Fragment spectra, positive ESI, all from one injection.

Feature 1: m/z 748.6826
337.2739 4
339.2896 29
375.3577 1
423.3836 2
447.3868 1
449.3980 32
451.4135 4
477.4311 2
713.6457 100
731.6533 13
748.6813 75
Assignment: [M+NH4]+ of DG 18:1_26:2, C47H86O5 (rule-based lipid annotation). It comes off at 562 s.
Fragment ions: 337.2739 C21H37O3+ | 339.2896 C21H39O3+ | 449.3980 C29H53O3+ | 451.4135 C29H55O3+ | 713.6457 C47H85O4+ | 731.6533 C47H87O5+ | 748.6813 C47H90NO5+ (precursor)

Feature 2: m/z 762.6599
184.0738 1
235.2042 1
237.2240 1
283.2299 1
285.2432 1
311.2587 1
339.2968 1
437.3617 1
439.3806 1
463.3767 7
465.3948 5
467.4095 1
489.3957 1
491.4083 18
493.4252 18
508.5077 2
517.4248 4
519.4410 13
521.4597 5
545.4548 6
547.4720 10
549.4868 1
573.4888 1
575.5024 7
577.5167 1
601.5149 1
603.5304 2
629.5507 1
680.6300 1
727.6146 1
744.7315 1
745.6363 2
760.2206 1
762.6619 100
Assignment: [M+NH4]+ of TG 44:3, C47H84O6 (rule-based lipid annotation). It comes off at 563 s.
Fragment ions: 311.2587 C19H35O3+ | 437.3617 C27H49O4+ | 439.3806 C27H51O4+ | 463.3767 C29H51O4+ | 465.3948 C29H53O4+ | 467.4095 C29H55O4+ | 489.3957 C31H53O4+ | 491.4083 C31H55O4+ | 493.4252 C31H57O4+ | 508.5077 C33H66NO2+ | 517.4248 C33H57O4+ | 519.4410 C33H59O4+ | 521.4597 C33H61O4+ | 545.4548 C35H61O4+ | 547.4720 C35H63O4+ | 549.4868 C35H65O4+ | 573.4888 C37H65O4+ | 575.5024 C37H67O4+ | 577.5167 C37H69O4+ | 745.6363 C47H85O6+ | 762.6619 C47H88NO6+ (precursor)

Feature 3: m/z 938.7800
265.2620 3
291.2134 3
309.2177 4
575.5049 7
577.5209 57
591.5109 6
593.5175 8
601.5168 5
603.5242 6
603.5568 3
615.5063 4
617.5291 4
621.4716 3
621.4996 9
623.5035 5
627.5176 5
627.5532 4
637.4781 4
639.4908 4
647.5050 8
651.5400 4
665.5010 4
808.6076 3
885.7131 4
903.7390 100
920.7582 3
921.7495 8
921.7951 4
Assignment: Composition C57H105NNaO7+; not identified further. This ion alone may not settle the call. It comes off at 564 s.
Fragment ions: 309.2177 C20H30NaO+ | 575.5049 C37H67O4+ | 577.5209 C37H69O4+ | 591.5109 C39H68NaO2+ | 593.5175 C37H69O5+ | 623.5035 C39H68NaO4+ | 637.4781 C39H66NaO5+ | 921.7495 C57H102NaO7+

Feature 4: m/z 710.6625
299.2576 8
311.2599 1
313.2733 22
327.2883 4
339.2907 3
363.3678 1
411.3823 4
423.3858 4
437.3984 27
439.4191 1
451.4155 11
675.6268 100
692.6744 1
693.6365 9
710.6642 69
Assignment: Lipid: DG 41:1 (C44H84O5, [M+NH4]+). It comes off at 565 s.
Fragment ions: 299.2576 C18H35O3+ | 313.2733 C19H37O3+ | 411.3823 C26H51O3+ | 437.3984 C28H53O3+ | 451.4155 C29H55O3+ | 675.6268 C44H83O4+ | 693.6365 C44H85O5+ | 710.6642 C44H88NO5+ (precursor)

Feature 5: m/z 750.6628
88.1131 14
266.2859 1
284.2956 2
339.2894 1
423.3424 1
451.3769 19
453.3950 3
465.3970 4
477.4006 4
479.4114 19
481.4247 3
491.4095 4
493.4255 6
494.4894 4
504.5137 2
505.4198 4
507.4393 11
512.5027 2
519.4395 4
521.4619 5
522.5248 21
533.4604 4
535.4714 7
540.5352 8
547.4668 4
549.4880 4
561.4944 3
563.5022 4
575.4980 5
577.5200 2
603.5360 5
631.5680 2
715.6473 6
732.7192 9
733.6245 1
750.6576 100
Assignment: Composition C46H88NO6+; not identified further. Likely class: Glycerolipids. It comes off at 566 s.
Fragment ions: 266.2859 C18H36N+ | 284.2956 C18H38NO+ | 339.2894 C21H39O3+ | 451.3769 C28H51O4+ | 453.3950 C28H53O4+ | 479.4114 C30H55O4+ | 481.4247 C30H57O4+ | 491.4095 C31H55O4+ | 493.4255 C31H57O4+ | 504.5137 C34H66NO+ | 507.4393 C32H59O4+ | 512.5027 C32H66NO3+ | 519.4395 C33H59O4+ | 522.5248 C34H68NO2+ | 535.4714 C34H63O4+ | 540.5352 C34H70NO3+ | 549.4880 C35H65O4+ | 563.5022 C36H67O4+ | 577.5200 C37H69O4+ | 603.5360 C39H71O4+ | 631.5680 C41H75O4+ | 715.6473 C46H85NO4+• | 750.6576 C46H88NO6+ (precursor)

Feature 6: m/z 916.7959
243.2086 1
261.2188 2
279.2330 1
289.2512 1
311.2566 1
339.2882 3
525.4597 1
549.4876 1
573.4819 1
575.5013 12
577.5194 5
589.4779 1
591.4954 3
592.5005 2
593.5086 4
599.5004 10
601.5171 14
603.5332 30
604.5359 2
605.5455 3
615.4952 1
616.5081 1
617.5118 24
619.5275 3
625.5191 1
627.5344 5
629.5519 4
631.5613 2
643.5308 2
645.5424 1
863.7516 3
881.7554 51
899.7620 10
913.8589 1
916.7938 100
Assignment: Tentative: TG 54:4;O (C57H102O7, [M+NH4]+). Only the total of carbons and double bonds is known. It comes off at 568 s.
Fragment ions: 339.2882 C21H39O3+ | 599.5004 C39H67O4+ | 601.5171 C39H69O4+ | 603.5332 C39H71O4+ | 615.4952 C39H67O5+ | 617.5118 C39H69O5+ | 863.7516 C57H99O5+ | 881.7554 C57H101O6+ | 916.7938 C57H106NO7+ (precursor)

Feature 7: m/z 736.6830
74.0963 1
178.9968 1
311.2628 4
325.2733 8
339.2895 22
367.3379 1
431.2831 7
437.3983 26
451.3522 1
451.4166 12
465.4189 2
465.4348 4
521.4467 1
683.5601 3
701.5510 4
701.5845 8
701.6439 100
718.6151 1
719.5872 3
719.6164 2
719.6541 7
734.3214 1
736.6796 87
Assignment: DG 43:2, C46H86O5, [M+NH4]+; diacylglycerol by its class-specific fragments. It comes off at 570 s.
Fragment ions: 325.2733 C20H37O3+ | 339.2895 C21H39O3+ | 437.3983 C28H53O3+ | 451.4166 C29H55O3+ | 701.6439 C46H85O4+ | 719.6541 C46H87O5+ | 736.6796 C46H90NO5+ (precursor)

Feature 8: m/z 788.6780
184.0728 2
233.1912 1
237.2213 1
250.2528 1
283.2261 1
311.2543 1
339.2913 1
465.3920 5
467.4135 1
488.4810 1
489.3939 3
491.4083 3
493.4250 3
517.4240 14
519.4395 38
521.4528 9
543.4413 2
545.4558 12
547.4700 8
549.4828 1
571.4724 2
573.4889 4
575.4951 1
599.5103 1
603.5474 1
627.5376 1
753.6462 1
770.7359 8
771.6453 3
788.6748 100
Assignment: triacylglycerol; TG 46:4; C49H86O6; [M+NH4]+. It comes off at 570 s.
Fragment ions: 465.3920 C29H53O4+ | 489.3939 C31H53O4+ | 491.4083 C31H55O4+ | 493.4250 C31H57O4+ | 517.4240 C33H57O4+ | 519.4395 C33H59O4+ | 543.4413 C35H59O4+ | 545.4558 C35H61O4+ | 547.4700 C35H63O4+ | 571.4724 C37H63O4+ | 573.4889 C37H65O4+ | 771.6453 C49H87O6+ | 788.6748 C49H90NO6+ (precursor)

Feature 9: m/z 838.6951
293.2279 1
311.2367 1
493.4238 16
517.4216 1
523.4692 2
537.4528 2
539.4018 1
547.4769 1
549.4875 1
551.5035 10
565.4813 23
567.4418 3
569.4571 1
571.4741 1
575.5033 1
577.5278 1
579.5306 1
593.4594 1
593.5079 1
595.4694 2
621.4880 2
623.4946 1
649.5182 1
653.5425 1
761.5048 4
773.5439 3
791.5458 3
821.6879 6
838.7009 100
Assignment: The ion is best explained as C53H92NO6+. It comes off at 571 s.
Fragment ions: 311.2367 C22H31O+ | 493.4238 C31H57O4+ | 523.4692 C33H63O4+ | 537.4528 C33H61O5+ | 551.5035 C35H67O4+ | 565.4813 C35H65O5+ | 567.4418 C37H59O4+ | 571.4741 C37H63O4+ | 593.4594 C39H61O4+ | 595.4694 C39H63O4+ | 621.4880 C41H65O4+ | 821.6879 C53H91NO5+• | 838.7009 C53H92NO6+ (precursor)

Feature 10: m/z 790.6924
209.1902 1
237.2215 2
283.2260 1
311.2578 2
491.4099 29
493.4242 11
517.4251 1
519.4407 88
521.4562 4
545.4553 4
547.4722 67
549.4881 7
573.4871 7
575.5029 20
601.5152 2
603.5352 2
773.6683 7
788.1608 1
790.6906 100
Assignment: [M+NH4]+ of TG 46:3, C49H88O6 (rule-based lipid annotation). It comes off at 575 s.
Fragment ions: 491.4099 C31H55O4+ | 493.4242 C31H57O4+ | 519.4407 C33H59O4+ | 521.4562 C33H61O4+ | 545.4553 C35H61O4+ | 547.4722 C35H63O4+ | 549.4881 C35H65O4+ | 573.4871 C37H65O4+ | 575.5029 C37H67O4+ | 773.6683 C49H89O6+ | 790.6906 C49H92NO6+ (precursor)

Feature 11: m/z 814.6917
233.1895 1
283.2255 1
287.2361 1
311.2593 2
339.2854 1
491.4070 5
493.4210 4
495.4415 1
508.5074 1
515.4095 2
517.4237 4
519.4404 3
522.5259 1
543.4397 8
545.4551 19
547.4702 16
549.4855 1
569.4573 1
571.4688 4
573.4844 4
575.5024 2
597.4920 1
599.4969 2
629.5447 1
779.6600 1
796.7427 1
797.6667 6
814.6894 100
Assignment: Level 3: TG 48:5 | C51H88O6 | [M+NH4]+. It comes off at 575 s.
Fragment ions: 233.1895 C16H25O+ | 283.2255 C17H31O3+ | 311.2593 C19H35O3+ | 491.4070 C31H55O4+ | 515.4095 C33H55O4+ | 517.4237 C33H57O4+ | 519.4404 C33H59O4+ | 522.5259 C34H68NO2+ | 543.4397 C35H59O4+ | 545.4551 C35H61O4+ | 547.4702 C35H63O4+ | 549.4855 C35H65O4+ | 569.4573 C37H61O4+ | 571.4688 C37H63O4+ | 573.4844 C37H65O4+ | 575.5024 C37H67O4+ | 797.6667 C51H89O6+ | 814.6894 C51H92NO6+ (precursor)

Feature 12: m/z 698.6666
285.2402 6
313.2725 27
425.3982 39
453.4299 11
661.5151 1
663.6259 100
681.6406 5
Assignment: DG 16:0_24:0, C43H84O5, [M+NH4]+; diacylglycerol by its class-specific fragments. It comes off at 577 s.
Fragment ions: 313.2725 C19H37O3+ | 425.3982 C27H53O3+ | 453.4299 C29H57O3+ | 663.6259 C43H83O4+ | 681.6406 C43H85O5+

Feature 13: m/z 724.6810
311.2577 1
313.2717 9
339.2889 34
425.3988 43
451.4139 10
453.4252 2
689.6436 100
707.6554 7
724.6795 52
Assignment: Fragments are those of a diacylglycerol. Mass fits DG 18:1_24:0, C45H86O5, as [M+NH4]+. It comes off at 578 s.
Fragment ions: 339.2889 C21H39O3+ | 425.3988 C27H53O3+ | 451.4139 C29H55O3+ | 689.6436 C45H85O4+ | 707.6554 C45H87O5+ | 724.6795 C45H90NO5+ (precursor)

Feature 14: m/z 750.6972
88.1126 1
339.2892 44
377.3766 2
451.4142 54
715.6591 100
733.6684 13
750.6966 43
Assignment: Lipid: DG 18:1_26:1 (C47H88O5, [M+NH4]+). Chain lengths come from the fragments; sn-positions and double-bond positions are open. It comes off at 578 s.
Fragment ions: 339.2892 C21H39O3+ | 451.4142 C29H55O3+ | 715.6591 C47H87O4+ | 733.6684 C47H89O5+ | 750.6966 C47H92NO5+ (precursor)

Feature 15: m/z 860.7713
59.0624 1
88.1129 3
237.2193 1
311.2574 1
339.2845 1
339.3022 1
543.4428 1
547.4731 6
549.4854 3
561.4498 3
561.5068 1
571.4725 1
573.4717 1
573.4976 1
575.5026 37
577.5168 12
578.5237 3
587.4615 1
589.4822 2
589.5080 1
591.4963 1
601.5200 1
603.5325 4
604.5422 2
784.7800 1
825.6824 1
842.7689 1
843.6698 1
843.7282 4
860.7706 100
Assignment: Lipid: TG 51:3 (C54H98O6, [M+NH4]+). It comes off at 578 s.
Fragment ions: 88.1129 C5H14N+ | 547.4731 C35H63O4+ | 549.4854 C35H65O4+ | 561.4498 C35H61O5+ | 575.5026 C37H67O4+ | 577.5168 C37H69O4+ | 589.4822 C37H65O5+ | 603.5325 C39H71O4+ | 860.7706 C54H102NO6+ (precursor)

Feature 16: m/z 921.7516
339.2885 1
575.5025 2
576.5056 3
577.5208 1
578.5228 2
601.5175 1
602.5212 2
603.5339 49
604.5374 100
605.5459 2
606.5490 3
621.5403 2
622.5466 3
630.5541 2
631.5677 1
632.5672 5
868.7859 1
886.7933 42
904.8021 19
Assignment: Best ion formula, uncertain: C57H102NaO7+. It comes off at 579 s.

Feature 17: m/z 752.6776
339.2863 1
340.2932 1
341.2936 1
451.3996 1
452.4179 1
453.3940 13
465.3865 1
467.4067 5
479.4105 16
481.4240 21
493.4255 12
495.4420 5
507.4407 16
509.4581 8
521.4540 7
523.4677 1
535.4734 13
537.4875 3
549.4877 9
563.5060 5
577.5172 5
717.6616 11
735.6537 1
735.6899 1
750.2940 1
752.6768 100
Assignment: Composition C46H90NO6+; not identified further. Likely class: Glycerolipids. It comes off at 580 s.
Fragment ions: 453.3940 C28H53O4+ | 467.4067 C29H55O4+ | 479.4105 C30H55O4+ | 481.4240 C30H57O4+ | 493.4255 C31H57O4+ | 495.4420 C31H59O4+ | 507.4407 C32H59O4+ | 509.4581 C32H61O4+ | 521.4540 C33H61O4+ | 535.4734 C34H63O4+ | 537.4875 C34H65O4+ | 549.4877 C35H65O4+ | 563.5060 C36H67O4+ | 577.5172 C37H69O4+ | 717.6616 C46H87NO4+• | 735.6537 C46H87O6+ | 752.6768 C46H90NO6+ (precursor)

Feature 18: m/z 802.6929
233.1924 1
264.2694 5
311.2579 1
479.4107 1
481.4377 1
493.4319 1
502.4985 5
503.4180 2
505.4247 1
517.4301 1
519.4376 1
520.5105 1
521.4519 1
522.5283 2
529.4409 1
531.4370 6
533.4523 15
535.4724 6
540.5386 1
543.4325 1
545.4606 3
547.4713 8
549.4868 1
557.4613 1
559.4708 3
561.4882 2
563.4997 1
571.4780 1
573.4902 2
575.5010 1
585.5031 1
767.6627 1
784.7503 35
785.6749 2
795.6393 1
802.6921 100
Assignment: Level 3: TG 47:4 | C50H88O6 | [M+NH4]+. It comes off at 581 s.
Fragment ions: 264.2694 C18H34N+ | 479.4107 C30H55O4+ | 502.4985 C34H64NO+ | 535.4724 C34H63O4+ | 547.4713 C35H63O4+ | 559.4708 C36H63O4+ | 561.4882 C36H65O4+ | 573.4902 C37H65O4+ | 802.6921 C50H92NO6+ (precursor)

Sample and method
Species: Homo sapiens
Sample: dose: 200 µM oleate for 24 h; medium: delipidated serum DMEM; material: HuH-7_Lok liver cell line cells; treatment: BSA-oleate; genotype: PPP1R3B knockdown (shRNA); strain: HuH-7_Lok
Data set: Metabolomics Workbench ST000679 - GNPS - Functional genomics study on Non Alcoholic fatty liver disease (NAFLD) - part II
Keywords: Metabolomics Workbench, ST000679, MS analysis
